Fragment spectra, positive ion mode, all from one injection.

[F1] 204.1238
{"m_z": [64.002, 70.067, 72.082, 79.023, 82.053, 84.045, 84.082, 85.029, 86.033, 95.061, 102.092, 110.071, 112.113, 114.092, 123.058, 124.040, 124.059, 126.056, 129.079, 130.050, 144.102, 145.052, 204.125], "height": [2, 5, 2, 8, 1, 9, 9, 100, 3, 2, 1, 3, 5, 1, 1, 14, 3, 2, 5, 3, 14, 3, 6], "label": ["", "", "", "", "", "C4H6NO+", "C5H10N+", "C4H5O2+", "", "", "", "", "C7H14N+ (C2H4O4 lost)", "", "", "C6H6NO2+ (C3H12O2 lost)", "", "", "", "", "C7H14NO2+ (C2H4O2 lost)", "", "precursor"]}
ID: Composition C9H18NO4+; not identified further. Confidence 1.00. Observed at 0.3 min.

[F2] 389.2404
{"m_z": [70.067, 84.045, 84.081, 86.098, 112.077, 129.103, 130.050, 132.103, 143.119, 147.077, 148.062, 171.114, 175.120, 179.119, 187.107, 195.077, 197.093, 197.165, 207.113, 209.128, 214.194, 225.168, 241.085, 258.108, 261.146, 288.205, 304.167, 389.244], "height": [11, 18, 67, 68, 11, 100, 22, 31, 23, 13, 14, 9, 14, 25, 9, 10, 16, 34, 10, 21, 10, 8, 14, 9, 15, 9, 11, 17], "label": ["", "C4H6NO+", "C5H10N+", "C5H12N+", "C6H10NO+", "C6H13N2O+", "C5H8NO3+", "C6H14NO2+", "C7H15N2O+", "C5H11N2O3+", "C5H10NO4+", "C8H15N2O2+", "C6H15N4O2+", "C10H15N2O+", "", "C9H11N2O3+", "C9H13N2O3+", "C11H21N2O+", "", "", "", "", "", "", "C11H21N2O5+", "", "C16H22N3O3+ (CH11NO3 lost)", "precursor"]}
ID: C17H33N4O6+; most likely C17H32N4O6 as [M+H]+. No structure assigned. Class: Polypeptides. Confidence 0.92. Observed at 0.3 min.
Structure candidates for C17H32N4O6 [M+H]+, most likely first: 28% Lys-Ile-Glu, CCC(C)C(NC(=O)C(N)CCCCN)C(=O)NC(CCC(=O)O)C(=O)O; 9% Lys-Leu-Glu, CC(C)CC(NC(=O)C(N)CCCCN)C(=O)NC(CCC(=O)O)C(=O)O; 63% none of these

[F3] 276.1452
{"m_z": [72.082, 84.045, 84.082, 86.097, 87.032, 88.041, 97.029, 98.097, 110.069, 112.040, 125.071, 128.107, 129.102, 140.107, 143.060, 143.119, 156.067, 161.070, 164.108, 168.103, 173.129, 175.117, 194.118, 197.128, 212.128, 230.140, 231.141, 258.137], "height": [15, 9, 18, 27, 29, 10, 14, 9, 10, 18, 8, 19, 15, 14, 16, 8, 8, 41, 7, 10, 9, 17, 8, 7, 43, 100, 9, 27], "label": ["", "C4H6NO+", "C5H10N+", "C5H12N+", "", "C3H6NO2+", "C5H5O2+", "C6H12N+", "", "C5H6NO2+", "", "C7H14NO+", "", "C8H14NO+", "", "", "", "", "C10H14NO+", "C9H14NO2+", "", "", "C11H16NO2+ (CH6O4 lost)", "", "C11H18NO3+ (CH2O2 + H2O lost)", "C11H20NO4+ (CH2O2 lost)", "", ""]}
ID: Composition C12H22NO6+; not identified further. Class: Carboxylic acids and derivatives. Confidence 0.98. Observed at 0.4 min.
Structure candidates for C12H23NO7 [M+H-H2O]+, most likely first: 47% CC(C)CC(NC(C=O)C(O)C(O)C(O)CO)C(=O)O; 6% CC(C)CC(NCC(=O)C(O)C(O)C(O)CO)C(=O)O; 47% none of these

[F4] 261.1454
{"m_z": [70.066, 84.045, 84.082, 85.085, 86.097, 87.099, 91.055, 98.061, 102.056, 110.072, 112.084, 119.050, 123.046, 129.103, 130.050, 130.087, 132.102, 136.076, 139.087, 147.115, 148.062, 157.135, 165.057, 167.117, 175.117, 182.083, 195.113, 244.166], "height": [14, 15, 61, 6, 100, 4, 7, 5, 4, 11, 4, 11, 11, 10, 16, 13, 8, 32, 6, 7, 12, 5, 12, 5, 3, 6, 15, 7], "label": ["C4H8N+", "C4H6NO+", "C5H10N+", "", "C5H12N+", "", "C7H7+", "C5H8NO+", "", "", "", "C8H7O+", "", "C6H13N2O+", "C5H8NO3+", "C6H12NO2+", "C6H14NO2+", "C8H10NO+", "C7H11N2O+", "", "C5H10NO4+", "C8H17N2O+", "", "", "", "C9H12NO3+ (C2H9NO2 lost)", "C10H15N2O2+ (CH6O3 lost)", ""]}
ID: C11H21N2O5+; most likely C11H20N2O5 as [M+H]+. No structure assigned. Class: Carboxylic acids and derivatives. Confidence 0.95. Observed at 0.4 min.
Structure candidates for C11H20N2O5 [M+H]+, most likely first: 11% Leu-Glu, CC(C)CC(N)C(=O)NC(CCC(=O)O)C(=O)O; 89% none of these

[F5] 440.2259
{"m_z": [70.066, 110.072, 112.088, 113.072, 115.087, 127.087, 129.103, 136.076, 140.082, 141.066, 155.083, 158.093, 169.061, 175.120, 212.141, 213.126, 230.148, 237.134, 238.121, 255.147, 256.149, 266.116, 272.173, 312.167, 380.193, 398.205, 423.201, 440.226], "height": [11, 2, 4, 3, 6, 4, 5, 7, 7, 2, 4, 9, 3, 11, 5, 5, 2, 5, 2, 38, 5, 4, 3, 7, 2, 4, 3, 100], "label": ["C4H8N+", "C5H8N3+", "C5H10N3+", "C5H9N2O+", "C5H11N2O+", "C6H11N2O+", "C6H13N2O+", "C8H10NO+", "C6H10N3O+", "C6H9N2O2+", "C7H11N2O2+", "C6H12N3O2+", "C7H9N2O3+", "C6H15N4O2+", "C10H18N3O2+", "", "", "C10H21O6+", "", "C11H19N4O3+", "", "", "C11H22N5O3+", "C13H22N5O4+", "", "C17H28N5O6+ (CH2N2 lost)", "C18H27N6O6+ (NH3 lost)", "precursor"]}
ID: C18H30N7O6+; most likely C18H29N7O6 as [M+H]+. No structure assigned. Confidence 0.95. Observed at 0.4 min.
Structure candidates for C18H29N7O6 [M+H]+, most likely first: 11% N=C(N)NCCCC(NC(=O)C1CCCN1C(=O)CNC(=O)C1CCC(=O)N1)C(=O)O (in silico); 89% none of these

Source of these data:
Sample origin: Akkermansia muciniphila
Mass spectrometer: impact HD
Study design: Four human gut bacteria were grown anaerobically for 48 h in diluted BHI medium, some with a mix of reference chemical compounds added. Extracts were analysed by LC-MS/MS to find microbial biotransformation of the compounds. Uninoculated medium controls are included.
This injection: material: bacterial culture; extract: methanol-water (1:1); treatment: reference chemical compound mix; time: 48 h; strain: ATCC BAA-835; medium: diluted BHI; setting: anaerobic
Dataset: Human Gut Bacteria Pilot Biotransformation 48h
